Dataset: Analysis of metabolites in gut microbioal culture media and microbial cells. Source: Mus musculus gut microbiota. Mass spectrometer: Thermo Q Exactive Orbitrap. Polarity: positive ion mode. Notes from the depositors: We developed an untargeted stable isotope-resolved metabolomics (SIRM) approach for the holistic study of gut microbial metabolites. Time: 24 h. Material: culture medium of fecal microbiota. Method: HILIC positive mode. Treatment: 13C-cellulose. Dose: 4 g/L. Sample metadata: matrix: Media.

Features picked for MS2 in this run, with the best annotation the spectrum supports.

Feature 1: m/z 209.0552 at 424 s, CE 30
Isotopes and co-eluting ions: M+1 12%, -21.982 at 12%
{"peaks": [[70.066, 19], [86.061, 27], [87.045, 69], [110.060, 15, "C6H8NO+"], [124.039, 44, "C6H6NO2+"], [125.035, 100, "C5H5N2O2+"], [137.107, 20], [139.050, 27, "C6H7N2O2+"], [139.123, 13], [163.050, 28, "C8H7N2O2+"], [167.045, 32, "C7H7N2O3+"], [191.045, 61, "C9H7N2O3+"], [207.076, 21], [209.056, 39, "precursor"]]}
-> Best ion formula, uncertain: C9H9N2O4+. Confidence 0.82.

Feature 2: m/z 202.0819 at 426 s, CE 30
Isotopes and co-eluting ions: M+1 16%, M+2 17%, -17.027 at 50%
{"peaks": [[70.066, 35, "C4H8N+"], [72.081, 7, "C4H10N+"], [84.081, 12, "C5H10N+"], [100.076, 6, "C5H10NO+"], [115.050, 10, "C4H7N2O2+"], [143.045, 36, "C5H7N2O3+"], [143.118, 18], [145.124, 15], [185.055, 100, "C7H9N2O4+"], [186.059, 8]]}
-> The ion is C7H12N3O4+. Confidence 1.00.

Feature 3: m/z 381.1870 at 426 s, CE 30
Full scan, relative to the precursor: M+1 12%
{"peaks": [[70.066, 18, "C4H8N+"], [72.081, 18, "C4H10N+"], [110.072, 86, "C5H8N3+"], [116.071, 34, "C5H10NO2+"], [118.086, 22, "C5H12NO2+"], [130.086, 10, "C6H12NO2+"], [155.093, 100, "C6H11N4O+"], [226.118, 22, "C10H16N3O3+"], [227.102, 24, "C10H15N2O4+"], [248.114, 12, "C11H14N5O2+"], [249.098, 41, "C11H13N4O3+"], [251.051, 21], [266.124, 59, "C11H16N5O3+"], [318.144, 11]]}
-> C16H25N6O5+; most likely C16H24N6O5 as [M+H]+. No structure assigned. Class: Carboxylic acids and derivatives. Confidence 0.97.
Candidates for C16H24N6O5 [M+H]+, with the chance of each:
  NC(=O)CCC(NC(=O)C(N)Cc1cnc[nH]1)C(=O)N1CCCC1C(=O)O, p=0.43
  something else, p=0.57

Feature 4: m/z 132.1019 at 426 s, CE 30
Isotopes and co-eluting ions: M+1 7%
{"peaks": [[70.066, 6, "C4H8N+"], [74.024, 8, "C2H4NO2+"], [84.081, 9, "C5H10N+"], [86.097, 100, "C5H12N+"], [87.100, 6], [90.055, 5, "C3H8NO2+"], [115.050, 5], [130.086, 8]]}
-> The ion is C6H14NO2+. Confidence 1.00.

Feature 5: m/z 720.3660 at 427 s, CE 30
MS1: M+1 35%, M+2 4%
{"peaks": [[110.071, 65, "C5H8N3+"], [129.102, 32, "C6H13N2O+"], [146.027, 26], [156.077, 32, "C6H10N3O2+"], [235.119, 70], [253.129, 59], [450.234, 53], [468.245, 37], [492.219, 32, "C21H30N7O7+"], [577.308, 100, "C26H41N8O7+"], [578.312, 33], [605.303, 78, "C27H41N8O8+"], [606.307, 25], [623.314, 32, "C27H43N8O9+"]]}
-> C32H50N9O10+; most likely C32H49N9O10 as [M+H]+. No structure assigned. Class: Polypeptides. Confidence 0.91.

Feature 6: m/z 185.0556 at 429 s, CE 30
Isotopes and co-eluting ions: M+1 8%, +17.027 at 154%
{"peaks": [[70.029, 6, "C3H4NO+"], [70.066, 5, "C4H8N+"], [72.081, 9], [84.081, 8], [85.040, 32, "C3H5N2O+"], [110.080, 7], [113.035, 4, "C4H5N2O2+"], [115.050, 91, "C4H7N2O2+"], [137.090, 4], [140.143, 22], [143.045, 100, "C5H7N2O3+"], [144.048, 5], [183.096, 14], [185.056, 49, "precursor"]]}
-> The ion is C7H9N2O4+. Confidence 0.97.

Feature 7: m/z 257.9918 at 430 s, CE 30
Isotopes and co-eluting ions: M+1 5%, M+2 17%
{"peaks": [[70.066, 21, "C4H8N+"], [72.081, 15, "C4H10N+"], [74.024, 68, "C2H4NO2+"], [84.081, 53, "C5H10N+"], [104.044, 15], [110.072, 42], [150.049, 14], [151.983, 100, "C3H6NO2S2+"], [156.077, 14], [168.944, 60, "C3H5O2S3+"], [213.069, 41], [213.123, 49], [215.085, 17], [256.202, 24]]}
-> C6H12NO4S3+; most likely C6H11NO4S3 as [M+H]+. No structure assigned. Class: Carboxylic acids and derivatives. Confidence 0.91.
Candidates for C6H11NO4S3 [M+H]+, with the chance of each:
  NC(CSSSCCC(=O)O)C(=O)O (in silico), p=0.13
  something else, p=0.87

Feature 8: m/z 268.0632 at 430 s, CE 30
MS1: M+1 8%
{"peaks": [[59.061, 6], [105.001, 8, "C3H5O2S+"], [110.072, 7], [118.065, 15, "C8H8N+"], [122.071, 6], [136.972, 10], [148.023, 9, "C8H6NS+"], [149.026, 9], [161.038, 10], [164.070, 18, "C9H10NO2+"], [176.053, 16, "C10H10NS+"], [222.058, 100, "C11H12NO2S+"], [223.062, 12], [223.141, 5]]}
-> C12H14NO4S+; most likely C12H13NO4S as [M+H]+. No structure assigned. Confidence 0.92.
Candidates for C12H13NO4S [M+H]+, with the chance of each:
  O=C(O)C1CSC(Cc2ccccc2)(C(=O)O)N1 (in silico), p=0.17
  O=C(O)C1CSC(C(C(=O)O)c2ccccc2)N1, p=0.03
  something else, p=0.80

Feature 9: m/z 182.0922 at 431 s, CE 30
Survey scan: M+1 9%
{"peaks": [[84.081, 2, "C5H10N+"], [87.045, 3, "C4H7O2+"], [95.061, 13, "C5H7N2+"], [109.076, 50, "C6H9N2+"], [110.080, 3], [110.939, 2], [123.044, 5, "C7H7O2+"], [136.076, 19], [136.087, 31, "C7H10N3+"], [137.090, 3], [138.102, 6, "C7H12N3+"], [147.044, 3], [165.055, 10], [182.092, 100, "precursor"]]}
-> C8H12N3O2+; most likely C8H11N3O2 as [M+H]+. No structure assigned. Class: Carboxylic acids and derivatives. Confidence 0.98.
Candidates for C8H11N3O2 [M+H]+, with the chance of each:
  CC1NC(C(=O)O)Cc2[nH]cnc21, p=0.13
  Cn1cnc2c1CC(C(=O)O)NC2, p=0.08
  CC1(C(=O)O)Cc2nc[nH]c2CN1, p=0.03
  something else, p=0.76

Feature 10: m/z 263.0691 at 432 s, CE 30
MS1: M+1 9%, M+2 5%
{"peaks": [[100.022, 8, "C4H6NS+"], [146.027, 100, "C5H8NO2S+"], [147.030, 5], [263.069, 4, "precursor"]]}
-> C9H15N2O5S+; most likely C9H14N2O5S as [M+H]+. No structure assigned. Confidence 0.99.
Candidates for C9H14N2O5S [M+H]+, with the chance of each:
  CC(NC(=O)C1(C)NC(C(=O)O)CS1)C(=O)O (in silico), p=0.19
  something else, p=0.81

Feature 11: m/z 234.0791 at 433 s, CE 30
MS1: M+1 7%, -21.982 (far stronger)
{"peaks": [[70.066, 9, "C4H8N+"], [72.081, 10, "C4H10N+"], [84.081, 22, "C5H10N+"], [86.990, 7, "C3H3OS+"], [88.022, 13, "C3H6NS+"], [88.040, 8, "C3H6NO2+"], [105.001, 10, "C3H5O2S+"], [130.086, 32, "C6H12NO2+"], [142.068, 11, "C7H12NS+"], [170.063, 13, "C8H12NOS+"], [187.108, 7], [188.074, 100, "C8H14NO2S+"], [189.077, 9], [234.078, 16, "precursor"]]}
-> C9H16NO4S+; most likely C9H15NO4S as [M+H]+. No structure assigned. Class: Carboxylic acids and derivatives. Confidence 0.91.

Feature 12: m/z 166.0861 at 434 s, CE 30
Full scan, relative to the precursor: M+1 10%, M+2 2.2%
{"peaks": [[80.050, 7, "C5H6N+"], [87.045, 7, "C4H7O2+"], [101.098, 12], [119.049, 5, "C8H7O+"], [120.081, 100, "C8H10N+"], [121.084, 10], [123.044, 18, "C7H7O2+"], [147.044, 4], [147.103, 5], [148.106, 5], [166.086, 15, "precursor"]]}
-> C9H12NO2+; most likely C9H11NO2 as [M+H]+. No structure assigned. Confidence 0.98.
Candidates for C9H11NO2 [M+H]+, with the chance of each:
  Phenylalanine, NC(Cc1ccccc1)C(=O)O, p=0.36
  something else, p=0.64

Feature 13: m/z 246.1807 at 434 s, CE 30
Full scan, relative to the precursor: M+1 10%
{"peaks": [[70.066, 47, "C4H8N+"], [72.081, 79, "C4H10N+"], [84.081, 49, "C5H10N+"], [88.022, 22], [98.097, 18, "C6H12N+"], [115.123, 12, "C6H15N2+"], [116.071, 12, "C5H10NO2+"], [118.086, 10, "C5H12NO2+"], [130.086, 35, "C6H12NO2+"], [144.102, 8, "C7H14NO2+"], [147.076, 19, "C5H11N2O3+"], [147.113, 100, "C6H15N2O2+"], [183.149, 42, "C10H19N2O+"], [246.181, 45, "precursor"]]}
-> C11H24N3O3+; most likely C11H23N3O3 as [M+H]+. No structure assigned. Class: Carboxylic acids and derivatives. Confidence 0.97.

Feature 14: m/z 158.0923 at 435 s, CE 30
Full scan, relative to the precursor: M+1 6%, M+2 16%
{"peaks": [[70.066, 5, "C4H8N+"], [72.081, 1, "C4H10N+"], [112.087, 19, "C5H10N3+"], [113.071, 1, "C5H9N2O+"], [113.090, 1], [115.087, 2, "C5H11N2O+"], [116.071, 2, "C5H10NO2+"], [141.066, 2, "C6H9N2O2+"], [158.092, 100, "precursor"]]}
-> The ion is C6H12N3O2+. Class: Carboxylic acids and derivatives. Confidence 1.00.

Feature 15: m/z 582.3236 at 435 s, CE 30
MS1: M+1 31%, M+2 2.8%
{"peaks": [[70.066, 8, "C4H8N+"], [84.081, 9, "C5H10N+"], [129.102, 100, "C6H13N2O+"], [130.105, 6], [215.139, 26, "C10H19N2O3+"], [240.134, 8, "C11H18N3O3+"], [582.324, 5, "precursor"]]}
-> C26H44N7O8+; most likely C26H43N7O8 as [M+H]+. No structure assigned. Class: Polypeptides. Confidence 0.92.
Candidates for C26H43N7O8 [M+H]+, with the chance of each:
  CC(C)C(NC(=O)C1CCCN1C(=O)C(CCCCN)NC(=O)C(CCC(N)=O)NC(=O)C1CCC(=O)N1)C(=O)O (in silico), p=0.21
  something else, p=0.79

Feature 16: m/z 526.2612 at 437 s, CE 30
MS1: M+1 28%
{"peaks": [[81.034, 5, "C5H5O+"], [86.097, 24, "C5H12N+"], [110.071, 100, "C5H8N3+"], [116.071, 6, "C5H10NO2+"], [156.077, 6, "C6H10N3O2+"], [187.071, 5, "C7H11N2O4+"], [209.103, 14], [227.114, 74], [228.117, 8], [391.208, 8], [409.220, 6, "C18H29N6O5+"], [419.203, 6, "C19H27N6O5+"], [437.213, 6, "C19H29N6O6+"], [508.251, 8, "C22H34N7O7+"]]}
-> C22H36N7O8+; most likely C22H35N7O8 as [M+H]+. No structure assigned. Class: Polypeptides. Confidence 0.97.
Candidates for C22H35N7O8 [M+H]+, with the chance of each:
  CCC(C)C(NC(=O)CNC(=O)C(N)CCC(=O)O)C(=O)NC(Cc1cnc[nH]1)C(=O)NC(C)C(=O)O (in silico), p=0.14
  CC(C)CC(NC(=O)CNC(=O)C(N)CCC(=O)O)C(=O)NC(Cc1cnc[nH]1)C(=O)NC(C)C(=O)O, p=0.08
  something else, p=0.78

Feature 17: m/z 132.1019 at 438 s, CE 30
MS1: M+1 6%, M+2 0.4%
{"peaks": [[74.024, 5, "C2H4NO2+"], [86.097, 100, "C5H12N+"], [87.100, 6], [90.055, 10, "C3H8NO2+"], [115.050, 12], [132.102, 4, "precursor"]]}
-> C6H14NO2+; most likely C6H13NO2 as [M+H]+. No structure assigned. Class: Carboxylic acids and derivatives. Confidence 0.97.
Candidates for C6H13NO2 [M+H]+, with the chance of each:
  Leucine, CC(C)CC(N)C(=O)O, p=0.31
  Isoleucine, CCC(C)C(N)C(=O)O, p=0.05
  something else, p=0.64

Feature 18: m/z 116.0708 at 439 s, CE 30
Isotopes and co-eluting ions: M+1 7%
{"peaks": [[70.066, 100, "C4H8N+ pyrrolinium (proline/pyrrolidine immonium)"], [71.069, 4], [116.071, 40, "precursor"]]}
-> [M+H]+ of C5H9NO2: Proline, O=C(O)C1CCCN1. Confidence 0.92.
Candidates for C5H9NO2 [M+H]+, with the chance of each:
  Proline, O=C(O)C1CCCN1, p=0.92
  something else, p=0.08

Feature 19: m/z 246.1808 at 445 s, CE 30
{"peaks": [[70.066, 56, "C4H8N+"], [72.081, 100, "C4H10N+"], [84.081, 39, "C5H10N+"], [88.022, 25], [98.097, 61, "C6H12N+"], [115.087, 15, "C5H11N2O+"], [115.123, 44, "C6H15N2+"], [116.071, 37, "C5H10NO2+"], [118.086, 25, "C5H12NO2+"], [130.086, 27, "C6H12NO2+"], [133.097, 20, "C5H13N2O2+"], [147.113, 71, "C6H15N2O2+"], [183.149, 30, "C10H19N2O+"], [246.181, 31, "precursor"]]}
-> C11H24N3O3+; most likely C11H23N3O3 as [M+H]+. No structure assigned. Class: Carboxylic acids and derivatives. Confidence 0.96.

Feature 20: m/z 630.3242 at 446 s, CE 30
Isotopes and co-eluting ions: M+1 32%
{"peaks": [[70.066, 19, "C4H8N+"], [129.102, 5, "C6H13N2O+"], [147.076, 21, "C5H11N2O3+"], [155.081, 5, "C7H11N2O2+"], [227.102, 9, "C10H15N2O4+"], [240.134, 7, "C11H18N3O3+"], [244.129, 100, "C10H18N3O4+"], [245.132, 11], [284.124, 7, "C12H18N3O5+"], [369.192, 7], [387.202, 6], [391.197, 6, "C19H27N4O5+"], [415.218, 5, "C18H31N4O7+"]]}
-> C30H44N7O8+; most likely C30H43N7O8 as [M+H]+. No structure assigned. Class: Polypeptides. Confidence 0.96.
Candidates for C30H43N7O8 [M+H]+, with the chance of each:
  NCCCCC(NC(=O)C1CCC(=O)N1)C(=O)NC(Cc1ccccc1)C(=O)N1CCCC1C(=O)NC(CCC(N)=O)C(=O)O (in silico), p=0.23
  something else, p=0.77

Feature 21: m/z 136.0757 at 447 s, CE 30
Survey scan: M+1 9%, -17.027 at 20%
{"peaks": [[88.076, 4], [91.055, 70, "C7H7+"], [92.058, 5], [118.065, 4, "C8H8N+"], [119.049, 59, "C8H7O+"], [120.053, 6], [136.076, 100, "precursor"]]}
-> The ion is C8H10NO+. May be an in-source fragment. Confidence 1.00.

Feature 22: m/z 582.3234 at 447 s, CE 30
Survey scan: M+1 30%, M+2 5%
{"peaks": [[70.066, 7, "C4H8N+"], [84.081, 8, "C5H10N+"], [129.102, 100, "C6H13N2O+"], [130.105, 6], [215.139, 24, "C10H19N2O3+"], [240.134, 8, "C11H18N3O3+"], [582.324, 6, "precursor"]]}
-> C26H44N7O8+; most likely C26H43N7O8 as [M+H]+. No structure assigned. Class: Polypeptides. Confidence 0.92.
Candidates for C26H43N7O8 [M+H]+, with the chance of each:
  CC(C)C(NC(=O)C1CCCN1C(=O)C(CCCCN)NC(=O)C(CCC(N)=O)NC(=O)C1CCC(=O)N1)C(=O)O (in silico), p=0.21
  something else, p=0.79

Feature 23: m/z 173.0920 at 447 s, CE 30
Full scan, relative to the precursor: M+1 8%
{"peaks": [[70.066, 61, "C4H8N+"], [112.076, 4, "C6H10NO+"], [114.055, 4, "C5H8NO2+"], [116.071, 12, "C5H10NO2+"], [125.107, 4], [127.050, 11, "C5H7N2O2+"], [127.076, 7], [127.087, 10, "C6H11N2O+"], [128.071, 21, "C6H10NO2+"], [129.064, 4], [130.068, 23], [156.065, 5, "C7H10NO3+"], [171.113, 25], [173.092, 100, "precursor"]]}
-> The ion is C7H13N2O3+. Class: Carboxylic acids and derivatives. May be an in-source fragment. Confidence 1.00.

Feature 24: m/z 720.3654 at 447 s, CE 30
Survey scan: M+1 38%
{"peaks": [[110.071, 75, "C5H8N3+"], [129.102, 37, "C6H13N2O+"], [156.077, 37, "C6H10N3O2+"], [235.119, 80], [253.129, 66], [440.249, 25], [450.234, 55], [468.245, 39, "C21H34N5O7+"], [492.219, 33, "C21H30N7O7+"], [577.308, 100, "C26H41N8O7+"], [578.312, 34], [605.303, 86, "C27H41N8O8+"], [606.307, 27], [623.313, 28, "C27H43N8O9+"]]}
-> C32H50N9O10+; most likely C32H49N9O10 as [M+H]+. No structure assigned. Class: Polypeptides. Confidence 0.92.

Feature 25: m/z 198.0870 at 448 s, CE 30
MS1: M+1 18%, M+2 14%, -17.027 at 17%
{"peaks": [[70.066, 27, "C4H8N+"], [72.081, 30, "C4H10N+"], [83.061, 14, "C4H7N2+"], [110.060, 34, "C6H8NO+"], [123.081, 21], [132.111, 41], [134.060, 18], [150.055, 22], [152.071, 41], [152.082, 100, "C7H10N3O+"], [153.102, 16], [156.065, 72, "C7H10NO3+"], [180.077, 21, "C8H10N3O2+"], [198.087, 75, "precursor"]]}
-> C8H12N3O3+; most likely C8H11N3O3 as [M+H]+. No structure assigned. Confidence 0.77.
Candidates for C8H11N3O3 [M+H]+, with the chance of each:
  N-Acetylhistidine, CC(=O)NC(Cc1cnc[nH]1)C(=O)O, p=0.17
  something else, p=0.83

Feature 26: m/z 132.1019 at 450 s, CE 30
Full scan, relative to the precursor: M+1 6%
{"peaks": [[69.071, 4, "C5H9+"], [86.097, 100, "C5H12N+"], [87.100, 6], [115.050, 5]]}
-> C6H14NO2+; most likely C6H13NO2 as [M+H]+. No structure assigned. Class: Carboxylic acids and derivatives. Confidence 0.96.
Candidates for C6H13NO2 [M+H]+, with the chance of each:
  Leucine, CC(C)CC(N)C(=O)O, p=0.31
  Isoleucine, CCC(C)C(N)C(=O)O, p=0.05
  something else, p=0.64

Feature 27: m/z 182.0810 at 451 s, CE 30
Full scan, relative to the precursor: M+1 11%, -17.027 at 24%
{"peaks": [[119.049, 13, "C8H7O+"], [123.044, 29, "C7H7O2+"], [136.076, 100, "C8H10NO+"], [137.079, 10], [147.044, 16, "C9H7O2+"], [165.054, 54, "C9H9O3+"], [166.058, 6], [182.081, 5, "precursor"]]}
-> Neutral formula C9H11NO3 ([M+H]+); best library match Tyrosine, SMILES NC(Cc1ccc(O)cc1)C(=O)O.

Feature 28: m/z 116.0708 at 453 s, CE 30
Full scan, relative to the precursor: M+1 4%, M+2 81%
{"peaks": [[70.066, 100, "C4H8N+"], [71.069, 5], [72.081, 29, "C4H10N+"], [73.040, 13], [116.071, 35, "precursor"]]}
-> The ion is C5H10NO2+. Class: Carboxylic acids and derivatives. May be an in-source fragment. Confidence 1.00.

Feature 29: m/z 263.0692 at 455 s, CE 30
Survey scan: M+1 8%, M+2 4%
{"peaks": [[100.022, 8, "C4H6NS+"], [146.027, 100, "C5H8NO2S+"], [147.030, 6]]}
-> C9H15N2O5S+; most likely C9H14N2O5S as [M+H]+. No structure assigned. Class: Carboxylic acids and derivatives. Confidence 0.99.
Candidates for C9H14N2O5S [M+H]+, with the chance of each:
  CC(NC(=O)C1(C)NC(C(=O)O)CS1)C(=O)O (in silico), p=0.19
  something else, p=0.81

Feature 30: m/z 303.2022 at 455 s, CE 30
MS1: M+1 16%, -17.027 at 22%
{"peaks": [[70.066, 54, "C4H8N+"], [84.081, 70, "C5H10N+"], [86.097, 44, "C5H12N+"], [129.102, 100, "C6H13N2O+"], [130.086, 17, "C6H12NO2+"], [144.065, 22, "C6H10NO3+"], [155.081, 39, "C7H11N2O2+"], [184.043, 17], [201.123, 59, "C9H17N2O3+"], [203.114, 38, "C7H15N4O3+"], [223.144, 18, "C12H19N2O2+"], [240.170, 51, "C12H22N3O2+"], [286.176, 47, "C13H24N3O4+"], [301.151, 18]]}
-> The ion is C13H27N4O4+. Confidence 0.97.
